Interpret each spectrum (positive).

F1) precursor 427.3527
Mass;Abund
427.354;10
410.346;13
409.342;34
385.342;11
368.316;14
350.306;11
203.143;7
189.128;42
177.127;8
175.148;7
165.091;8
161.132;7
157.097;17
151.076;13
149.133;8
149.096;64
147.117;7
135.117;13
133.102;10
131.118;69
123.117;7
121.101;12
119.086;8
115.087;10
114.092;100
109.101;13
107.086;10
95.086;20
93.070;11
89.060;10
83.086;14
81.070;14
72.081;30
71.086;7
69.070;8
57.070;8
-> Ion C24H47N2O4+, likely [M+H]+ of C24H46N2O4; structure open. Estimated probability 0.92. RT 315 s.
Peaks:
  57.070: C4H9+
  69.070: C5H9+
  71.086: C5H11+
  72.081: C4H10N+
  81.070: C6H9+
  83.086: C6H11+
  93.070: C7H9+
  95.086: C7H11+
  107.086: C8H11+
  109.101: C8H13+
  114.092: C6H12NO+
  115.087: C5H11N2O+
  119.086: C9H11+
  121.101: C9H13+
  123.117: C9H15+
  131.118: C6H15N2O+
  133.102: C10H13+
  135.117: C10H15+
  147.117: C11H15+
  149.096: C10H13O+
  149.133: C11H17+
  151.076: C9H11O2+
  157.097: C7H13N2O2+
  161.132: C12H17+
  165.091: C10H13O2+
  175.148: C13H19+
  177.127: C12H17O+
  189.128: C13H17O+
  203.143: C14H19O+
  350.306: C22H40NO2+ loss of C2H7NO2
  368.316: C22H42NO3+ loss of C2H5NO
  385.342: C22H45N2O3+ loss of C2H2O
  409.342: C24H45N2O3+ loss of H2O
  427.354: C24H47N2O4+ (precursor)

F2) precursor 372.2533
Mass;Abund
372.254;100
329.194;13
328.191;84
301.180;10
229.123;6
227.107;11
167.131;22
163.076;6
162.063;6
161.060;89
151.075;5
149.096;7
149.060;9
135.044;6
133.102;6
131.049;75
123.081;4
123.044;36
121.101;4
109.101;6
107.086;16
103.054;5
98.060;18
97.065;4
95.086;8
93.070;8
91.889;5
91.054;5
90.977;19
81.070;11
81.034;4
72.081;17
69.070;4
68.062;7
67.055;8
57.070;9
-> Ion C23H34NO3+, likely [M+H]+ of C23H33NO3; structure open. Estimated probability 0.95. RT 314 s.
Structure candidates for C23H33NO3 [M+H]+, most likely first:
  CC(C)CNC(=O)C=CC=CCCCCCCC=Cc1ccc(O)c(O)c1 (in silico): 12%
  CC(C)CNC(=O)C=CCCCCCCCC=Cc1ccc2c(c1)OCO2: 4%
  O=C(C=CCCCCCCCCC=Cc1ccc(O)c(O)c1)N1CCCC1 (in silico): 3%
  something else: 81%
Peaks:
  57.070: C4H9+
  67.055: C5H7+
  69.070: C5H9+
  72.081: C4H10N+
  81.034: C5H5O+
  81.070: C6H9+
  91.054: C7H7+
  93.070: C7H9+
  95.086: C7H11+
  97.065: C6H9O+
  98.060: C5H8NO+
  103.054: C8H7+
  107.086: C8H11+
  109.101: C8H13+
  121.101: C9H13+
  123.044: C7H7O2+
  123.081: C8H11O+
  131.049: C9H7O+
  133.102: C10H13+
  135.044: C8H7O2+
  149.060: C9H9O2+
  149.096: C10H13O+
  151.075: C9H11O2+
  161.060: C10H9O2+
  163.076: C10H11O2+
  227.107: C15H15O2+ loss of C8H19NO
  229.123: C15H17O2+ loss of C8H17NO
  301.180: C19H25O3+ loss of C4H9N
  328.191: C20H26NO3+ loss of C3H8
  372.254: C23H34NO3+ (precursor)

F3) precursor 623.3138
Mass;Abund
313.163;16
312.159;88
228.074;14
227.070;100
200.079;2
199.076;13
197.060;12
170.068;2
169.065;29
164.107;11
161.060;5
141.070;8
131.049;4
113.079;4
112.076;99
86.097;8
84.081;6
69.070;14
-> Ion formula C38H43N2O6+; adduct and structure open. Likely class: Benzodioxoles. Estimated probability 0.99. RT 305 s.
Peaks:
  69.070: C5H9+
  84.081: C5H10N+
  86.097: C5H12N+
  112.076: C6H10NO+
  131.049: C9H7O+
  141.070: C11H9+
  161.060: C10H9O2+
  164.107: C10H14NO+
  169.065: C12H9O+
  197.060: C13H9O2+
  199.076: C13H11O2+
  227.070: C14H11O3+
  312.159: C19H22NO3+

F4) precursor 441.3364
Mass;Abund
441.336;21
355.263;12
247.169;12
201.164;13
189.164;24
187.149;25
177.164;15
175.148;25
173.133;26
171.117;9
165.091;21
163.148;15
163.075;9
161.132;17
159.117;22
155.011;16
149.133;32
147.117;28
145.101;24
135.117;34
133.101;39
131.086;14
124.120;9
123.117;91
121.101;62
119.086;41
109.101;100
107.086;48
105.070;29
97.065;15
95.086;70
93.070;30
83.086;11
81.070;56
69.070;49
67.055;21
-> Ion formula C29H45O3+; adduct and structure open. Estimated probability 1.00. RT 310 s.
Peaks:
  67.055: C5H7+
  69.070: C5H9+
  81.070: C6H9+
  83.086: C6H11+
  93.070: C7H9+
  95.086: C7H11+
  97.065: C6H9O+
  105.070: C8H9+
  107.086: C8H11+
  109.101: C8H13+
  119.086: C9H11+
  121.101: C9H13+
  123.117: C9H15+
  131.086: C10H11+
  133.101: C10H13+
  135.117: C10H15+
  145.101: C11H13+
  147.117: C11H15+
  149.133: C11H17+
  159.117: C12H15+
  161.132: C12H17+
  163.075: C10H11O2+
  163.148: C12H19+
  165.091: C10H13O2+
  171.117: C13H15+
  173.133: C13H17+
  175.148: C13H19+
  177.164: C13H21+
  187.149: C14H19+
  189.164: C14H21+
  201.164: C15H21+
  247.169: C16H23O2+ loss of C13H22O
  355.263: C24H35O2+ loss of C5H10O
  441.336: C29H45O3+ (precursor)

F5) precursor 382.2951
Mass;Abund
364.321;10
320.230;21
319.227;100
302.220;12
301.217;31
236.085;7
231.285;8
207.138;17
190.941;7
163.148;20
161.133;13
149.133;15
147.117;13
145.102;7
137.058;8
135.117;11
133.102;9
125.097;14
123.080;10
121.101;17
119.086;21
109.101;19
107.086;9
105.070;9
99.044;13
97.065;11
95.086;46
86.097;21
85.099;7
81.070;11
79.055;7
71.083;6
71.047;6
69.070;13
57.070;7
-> Ion formula C22H40NO4+; adduct and structure open. Estimated probability 0.91. RT 320 s.
Peaks:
  57.070: C4H9+
  69.070: C5H9+
  79.055: C6H7+
  81.070: C6H9+
  95.086: C7H11+
  97.065: C6H9O+
  99.044: C5H7O2+
  105.070: C8H9+
  107.086: C8H11+
  109.101: C8H13+
  119.086: C9H11+
  121.101: C9H13+
  123.080: C8H11O+
  125.097: C8H13O+
  133.102: C10H13+
  135.117: C10H15+
  145.102: C11H13+
  147.117: C11H15+
  149.133: C11H17+
  161.133: C12H17+
  163.148: C12H19+
  207.138: C13H19O2+ loss of C9H21NO2
  301.217: C20H29O2+ loss of C2H11NO2
  319.227: C20H31O3+ loss of C2H9NO

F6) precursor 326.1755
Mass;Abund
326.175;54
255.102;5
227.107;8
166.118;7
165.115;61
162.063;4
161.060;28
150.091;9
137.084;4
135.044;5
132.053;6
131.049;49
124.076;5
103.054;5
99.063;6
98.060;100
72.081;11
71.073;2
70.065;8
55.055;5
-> Ion formula C20H24NO3+; adduct and structure open. Estimated probability 1.00. RT 304 s.
Peaks:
  55.055: C4H7+
  70.065: C4H8N+
  72.081: C4H10N+
  98.060: C5H8NO+
  103.054: C8H7+
  124.076: C7H10NO+
  131.049: C9H7O+ loss of C11H17NO2
  135.044: C8H7O2+ loss of C12H17NO
  150.091: C9H12NO+ loss of C11H12O2
  161.060: C10H9O2+ loss of C10H15NO
  165.115: C10H15NO+•
  227.107: C15H15O2+ loss of C5H9NO
  255.102: C16H15O3+ loss of C4H9N
  326.175: C20H24NO3+ (precursor)

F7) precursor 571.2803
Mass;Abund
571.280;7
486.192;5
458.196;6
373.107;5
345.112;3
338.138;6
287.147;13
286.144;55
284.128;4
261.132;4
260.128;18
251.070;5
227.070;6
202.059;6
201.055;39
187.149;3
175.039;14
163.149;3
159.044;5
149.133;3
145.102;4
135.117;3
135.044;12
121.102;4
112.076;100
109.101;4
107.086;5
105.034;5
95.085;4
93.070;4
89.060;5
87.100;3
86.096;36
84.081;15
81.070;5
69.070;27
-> Ion formula C34H39N2O6+; adduct and structure open. Estimated probability 0.99. RT 324 s.
Peaks:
  69.070: C5H9+
  81.070: C6H9+
  84.081: C5H10N+
  86.096: C5H12N+
  93.070: C7H9+
  95.085: C7H11+
  105.034: C7H5O+
  107.086: C8H11+
  112.076: C6H10NO+
  135.044: C8H7O2+
  159.044: C10H7O2+
  175.039: C10H7O3+
  201.055: C12H9O3+
  227.070: C14H11O3+
  251.070: C16H11O3+
  260.128: C15H18NO3+
  284.128: C17H18NO3+
  286.144: C17H20NO3+
  338.138: C20H20NO4+
  373.107: C23H17O5+ loss of C11H22N2O
  458.196: C28H28NO5+ loss of C6H11NO
  486.192: C29H28NO6+ loss of C5H11N
  571.280: C34H39N2O6+ (precursor)

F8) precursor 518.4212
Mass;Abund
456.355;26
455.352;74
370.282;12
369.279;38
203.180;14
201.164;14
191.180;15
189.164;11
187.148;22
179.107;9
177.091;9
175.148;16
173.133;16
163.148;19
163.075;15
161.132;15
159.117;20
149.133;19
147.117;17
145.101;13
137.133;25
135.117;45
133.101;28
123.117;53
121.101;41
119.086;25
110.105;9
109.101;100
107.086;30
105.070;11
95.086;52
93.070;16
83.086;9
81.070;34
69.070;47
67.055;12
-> Ion C32H56NO4+, likely [M+NH4]+ of C32H52O4; structure open. Estimated probability 0.97. RT 323 s.
Peaks:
  67.055: C5H7+
  69.070: C5H9+
  81.070: C6H9+
  83.086: C6H11+
  93.070: C7H9+
  95.086: C7H11+
  105.070: C8H9+
  107.086: C8H11+
  109.101: C8H13+
  119.086: C9H11+
  121.101: C9H13+
  123.117: C9H15+
  133.101: C10H13+
  135.117: C10H15+
  137.133: C10H17+
  145.101: C11H13+
  147.117: C11H15+
  149.133: C11H17+
  159.117: C12H15+
  161.132: C12H17+
  163.075: C10H11O2+
  163.148: C12H19+
  173.133: C13H17+
  175.148: C13H19+
  177.091: C11H13O2+
  179.107: C11H15O2+
  187.148: C14H19+
  189.164: C14H21+
  191.180: C14H23+
  201.164: C15H21+
  203.180: C15H23+
  455.352: C30H47O3+ loss of C2H9NO

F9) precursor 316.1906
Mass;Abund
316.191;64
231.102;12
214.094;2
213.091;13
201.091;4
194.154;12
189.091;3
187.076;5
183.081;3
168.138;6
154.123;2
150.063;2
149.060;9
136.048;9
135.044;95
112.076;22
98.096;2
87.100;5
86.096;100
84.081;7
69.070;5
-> C19H25NO3, [M+H]+: piperettine or an isomer (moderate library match). O=C(CCCCC=Cc1ccc2c(c1)OCO2)N1CCCCC1. RT 308 s.
Peaks:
  84.081: C5H10N+
  86.096: C5H12N+
  98.096: C6H12N+
  112.076: C6H10NO+
  135.044: C8H7O2+ loss of C11H19NO
  187.076: C12H11O2+ loss of C7H15NO
  189.091: C12H13O2+ loss of C7H13NO
  194.154: C12H20NO+ loss of C7H6O2
  213.091: C14H13O2+ loss of C5H13NO
  231.102: C14H15O3+ loss of C5H11N
  316.191: C19H26NO3+ (precursor)

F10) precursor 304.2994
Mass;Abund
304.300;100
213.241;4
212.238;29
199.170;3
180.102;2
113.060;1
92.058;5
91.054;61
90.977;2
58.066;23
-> [M]+ of C21H38N: Benzododecinium, CCCCCCCCCCCC[N+](C)(C)Cc1ccccc1, or an isomer much like it. Estimated probability 0.96. RT 302 s.
Structure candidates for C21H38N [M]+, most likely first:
  Benzododecinium, CCCCCCCCCCCC[N+](C)(C)Cc1ccccc1: 96%
  something else: 4%
Peaks:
  58.066: C3H8N+
  91.054: C7H7+
  212.238: C14H30N+ loss of C7H8
  304.300: C21H38N+ (precursor)

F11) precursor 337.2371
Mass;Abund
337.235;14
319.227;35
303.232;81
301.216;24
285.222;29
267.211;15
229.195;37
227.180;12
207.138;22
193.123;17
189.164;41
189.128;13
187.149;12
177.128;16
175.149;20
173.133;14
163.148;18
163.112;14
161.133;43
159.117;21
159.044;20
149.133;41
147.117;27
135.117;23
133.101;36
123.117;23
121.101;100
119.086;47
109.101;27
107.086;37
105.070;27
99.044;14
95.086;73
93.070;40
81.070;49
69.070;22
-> Ion formula C20H33O4+; adduct and structure open. Estimated probability 0.97. RT 321 s.
Peaks:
  69.070: C5H9+
  81.070: C6H9+
  93.070: C7H9+
  95.086: C7H11+
  99.044: C5H7O2+
  105.070: C8H9+
  107.086: C8H11+
  109.101: C8H13+
  119.086: C9H11+
  121.101: C9H13+
  123.117: C9H15+
  133.101: C10H13+
  135.117: C10H15+
  147.117: C11H15+ loss of C9H18O4
  149.133: C11H17+ loss of C9H16O4
  159.044: C10H7O2+ loss of C10H26O2
  159.117: C12H15+ loss of C8H18O4
  161.133: C12H17+ loss of C8H16O4
  163.112: C11H15O+ loss of C9H18O3
  163.148: C12H19+ loss of C8H14O4
  173.133: C13H17+ loss of C7H16O4
  175.149: C13H19+ loss of C7H14O4
  177.128: C12H17O+ loss of C8H16O3
  187.149: C14H19+ loss of C6H14O4
  189.128: C13H17O+ loss of C7H16O3
  189.164: C14H21+ loss of C6H12O4
  193.123: C12H17O2+ loss of C8H16O2
  207.138: C13H19O2+ loss of C7H14O2
  227.180: C17H23+ loss of C3H10O4
  229.195: C17H25+ loss of C3H8O4
  301.216: C20H29O2+ loss of 2 H2O
  319.227: C20H31O3+ loss of H2O
  337.235: C20H33O4+ (precursor)

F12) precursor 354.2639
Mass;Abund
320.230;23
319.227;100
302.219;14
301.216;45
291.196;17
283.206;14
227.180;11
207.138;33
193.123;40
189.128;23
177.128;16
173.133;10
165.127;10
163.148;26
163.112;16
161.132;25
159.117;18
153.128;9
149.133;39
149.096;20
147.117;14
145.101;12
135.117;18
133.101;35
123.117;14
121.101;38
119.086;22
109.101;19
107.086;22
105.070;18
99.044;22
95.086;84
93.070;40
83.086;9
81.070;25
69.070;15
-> Ion C20H36NO4+, likely [M+NH4]+ of C20H32O4; structure open. Estimated probability 0.98. RT 320 s.
Peaks:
  69.070: C5H9+
  81.070: C6H9+
  83.086: C6H11+
  93.070: C7H9+
  95.086: C7H11+
  99.044: C5H7O2+
  105.070: C8H9+
  107.086: C8H11+
  109.101: C8H13+
  119.086: C9H11+
  121.101: C9H13+
  123.117: C9H15+
  133.101: C10H13+
  135.117: C10H15+
  145.101: C11H13+
  147.117: C11H15+
  149.096: C10H13O+
  149.133: C11H17+
  153.128: C10H17O+
  159.117: C12H15+ loss of C8H21NO4
  161.132: C12H17+ loss of C8H19NO4
  163.112: C11H15O+ loss of C9H21NO3
  163.148: C12H19+ loss of C8H17NO4
  165.127: C11H17O+ loss of C9H19NO3
  173.133: C13H17+ loss of C7H19NO4
  177.128: C12H17O+ loss of C8H19NO3
  189.128: C13H17O+ loss of C7H19NO3
  193.123: C12H17O2+ loss of C8H19NO2
  207.138: C13H19O2+ loss of C7H17NO2
  227.180: C17H23+ loss of C3H13NO4
  283.206: C20H27O+ loss of H9NO3
  291.196: C18H27O3+ loss of C2H9NO
  301.216: C20H29O2+ loss of 2 H2O + NH3
  319.227: C20H31O3+ loss of H2O + NH3
